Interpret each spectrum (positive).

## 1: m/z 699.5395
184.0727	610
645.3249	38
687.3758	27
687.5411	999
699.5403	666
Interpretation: [M+H]+ of SM 34:3;O2, C39H75N2O6P (rule-based lipid annotation). Sum composition; the individual chains are not resolved. RT 5.0 min.
Annotated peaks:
  184.0727 = C5H15NO4P+
  699.5403 = precursor

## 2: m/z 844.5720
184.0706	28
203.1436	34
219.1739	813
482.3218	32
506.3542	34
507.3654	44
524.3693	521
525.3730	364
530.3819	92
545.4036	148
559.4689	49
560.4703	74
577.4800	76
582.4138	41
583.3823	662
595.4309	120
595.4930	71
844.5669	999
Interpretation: Not annotated. RT 2.5 min.

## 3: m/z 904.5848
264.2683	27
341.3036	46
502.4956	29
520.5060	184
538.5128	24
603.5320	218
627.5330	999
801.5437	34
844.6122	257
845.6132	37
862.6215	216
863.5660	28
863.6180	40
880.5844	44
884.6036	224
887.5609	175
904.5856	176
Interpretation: The ion is C47H87NO13P+. Likely class: Glycerophospholipids. (p = 0.97). RT 5.9 min.
Annotated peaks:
  341.3036 = C21H41O3+
  520.5060 = C34H66NO2+
  603.5320 = C39H71O4+
  627.5330 = C41H71O4+
  887.5609 = C47H84O13P+
  904.5856 = precursor

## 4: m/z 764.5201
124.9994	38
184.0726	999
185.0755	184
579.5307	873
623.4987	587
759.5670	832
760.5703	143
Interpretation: The ion is C43H75NO8P+. Likely class: Glycerophospholipids. (p = 0.96). RT 6.3 min.
Annotated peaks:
  184.0726 = C5H15NO4P+
  579.5307 = C37H71O4+

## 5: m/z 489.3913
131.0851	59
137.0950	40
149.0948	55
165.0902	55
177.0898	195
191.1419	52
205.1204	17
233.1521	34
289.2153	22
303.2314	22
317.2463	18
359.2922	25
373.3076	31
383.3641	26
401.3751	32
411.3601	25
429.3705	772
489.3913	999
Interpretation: The ion is C31H53O4+. (p = 0.98). RT 5.8 min.
Annotated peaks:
  131.0851 = C10H11+
  137.0950 = C9H13O+
  165.0902 = C10H13O2+
  177.0898 = C11H13O2+
  191.1419 = C13H19O+
  233.1521 = C15H21O2+
  373.3076 = C25H41O2+
  401.3751 = C28H49O+
  429.3705 = C29H49O2+
  489.3913 = precursor

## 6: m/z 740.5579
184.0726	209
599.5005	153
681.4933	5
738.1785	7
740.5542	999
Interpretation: The ion is C42H79NO7P+. (p = 0.91). RT 6.2 min.
Annotated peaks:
  184.0726 = C5H15NO4P+
  599.5005 = C39H67O4+
  740.5542 = precursor

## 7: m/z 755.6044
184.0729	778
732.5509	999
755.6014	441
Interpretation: sphingomyelin; SM 38:3;O2; C43H83N2O6P; [M+H]+. RT 6.3 min.
Annotated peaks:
  184.0729 = C5H15NO4P+
  755.6014 = precursor

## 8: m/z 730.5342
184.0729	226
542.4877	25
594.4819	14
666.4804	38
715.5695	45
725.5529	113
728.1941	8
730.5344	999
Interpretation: Level 3: PC 32:2 | C40H76NO8P | [M+H]+. Sum composition; the individual chains are not resolved. RT 5.9 min.
Annotated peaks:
  184.0729 = C5H15NO4P+
  666.4804 = C38H69NO6P+
  730.5344 = precursor

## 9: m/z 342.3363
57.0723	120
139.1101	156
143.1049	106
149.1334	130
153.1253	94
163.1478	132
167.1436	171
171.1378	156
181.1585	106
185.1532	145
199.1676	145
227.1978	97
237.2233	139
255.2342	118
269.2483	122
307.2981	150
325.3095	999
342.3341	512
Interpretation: The ion is C21H44NO2+. (p = 0.98). RT 4.1 min.
Annotated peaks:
  163.1478 = C12H19+
  167.1436 = C11H19O+
  171.1378 = C10H19O2+
  181.1585 = C12H21O+
  185.1532 = C11H21O2+
  269.2483 = C17H33O2+
  307.2981 = C21H39O+
  325.3095 = C21H41O2+
  342.3341 = precursor

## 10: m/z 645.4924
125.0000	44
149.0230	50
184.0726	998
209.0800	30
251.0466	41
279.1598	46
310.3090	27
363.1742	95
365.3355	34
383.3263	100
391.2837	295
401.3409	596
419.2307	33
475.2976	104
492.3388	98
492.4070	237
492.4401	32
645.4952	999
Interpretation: [M+H]+ of SM 30:2;O2, C35H69N2O6P (rule-based lipid annotation). Only the total of carbons and double bonds is known. RT 3.8 min.
Annotated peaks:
  125.0000 = C2H6O4P+
  149.0230 = C8H5O3+
  184.0726 = C5H15NO4P+
  251.0466 = C12H12O4P+
  383.3263 = C22H43N2O3+
  645.4952 = precursor

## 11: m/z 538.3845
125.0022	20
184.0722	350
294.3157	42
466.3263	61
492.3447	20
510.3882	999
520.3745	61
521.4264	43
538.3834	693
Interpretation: Ion C27H57NO7P+, likely [M+H]+ of C27H56NO7P; structure open. Likely class: Glycerophospholipids. (p = 0.98). RT 3.0 min.
Annotated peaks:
  184.0722 = C5H15NO4P+
  294.3157 = C20H40N+
  466.3263 = C23H49NO6P+
  510.3882 = C26H57NO6P+
  520.3745 = C27H55NO6P+
  538.3834 = precursor

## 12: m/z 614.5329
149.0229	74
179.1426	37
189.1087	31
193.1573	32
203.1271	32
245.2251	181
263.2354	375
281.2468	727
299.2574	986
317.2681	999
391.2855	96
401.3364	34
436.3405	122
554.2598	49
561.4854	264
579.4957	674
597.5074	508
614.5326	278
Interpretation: The ion is C36H72NO6+. (p = 0.95). RT 3.1 min.
Annotated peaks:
  149.0229 = C8H5O3+
  245.2251 = C18H29+
  263.2354 = C18H31O+
  281.2468 = C18H33O2+
  299.2574 = C18H35O3+
  317.2681 = C18H37O4+
  561.4854 = C36H65O4+
  579.4957 = C36H67O5+
  597.5074 = C36H69O6+
  614.5326 = precursor

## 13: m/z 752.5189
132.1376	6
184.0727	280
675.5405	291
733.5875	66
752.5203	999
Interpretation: Level 3: PC 34:5 | C42H74NO8P | [M+H]+. RT 5.3 min.
Annotated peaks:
  184.0727 = C5H15NO4P+
  752.5203 = precursor

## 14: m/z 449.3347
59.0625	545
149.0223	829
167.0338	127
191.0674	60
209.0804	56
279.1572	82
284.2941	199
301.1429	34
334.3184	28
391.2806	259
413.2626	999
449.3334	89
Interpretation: Not annotated. RT 3.4 min.

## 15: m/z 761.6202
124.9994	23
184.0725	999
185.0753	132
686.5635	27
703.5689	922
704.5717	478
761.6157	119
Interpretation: Unassigned. RT 6.0 min.

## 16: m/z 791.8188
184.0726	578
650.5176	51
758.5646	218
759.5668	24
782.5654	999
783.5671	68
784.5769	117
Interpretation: No confident match or formula. RT 6.5 min.

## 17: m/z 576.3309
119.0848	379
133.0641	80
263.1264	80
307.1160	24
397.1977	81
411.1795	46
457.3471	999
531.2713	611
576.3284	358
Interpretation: No confident match or formula. RT 2.6 min.

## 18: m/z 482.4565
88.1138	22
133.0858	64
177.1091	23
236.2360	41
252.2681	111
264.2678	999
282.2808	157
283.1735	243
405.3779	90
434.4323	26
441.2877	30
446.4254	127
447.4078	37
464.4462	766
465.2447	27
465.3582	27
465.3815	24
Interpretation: [M+H]+ of Cer 18:1;O2/12:0, C30H59NO3 (rule-based lipid annotation). RT 5.6 min.
Annotated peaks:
  236.2360 = C16H30N+
  252.2681 = C17H34N+
  264.2678 = C18H34N+
  464.4462 = C30H58NO2+

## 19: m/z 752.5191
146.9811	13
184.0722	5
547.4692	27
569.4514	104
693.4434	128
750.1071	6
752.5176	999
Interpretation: Ion C40H76NNaO8P+, likely [M+Na]+ of C40H76NO8P; structure open. Likely class: Glycerophospholipids. (p = 0.98). RT 5.8 min.
Annotated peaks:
  146.9811 = C2H5NaO4P+
  693.4434 = C37H67NaO8P+
  752.5176 = precursor

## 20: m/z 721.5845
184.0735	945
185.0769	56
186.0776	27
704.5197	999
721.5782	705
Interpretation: Not annotated. RT 5.6 min.

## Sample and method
Organism or sample type: Homo sapiens
Material: plasma
Data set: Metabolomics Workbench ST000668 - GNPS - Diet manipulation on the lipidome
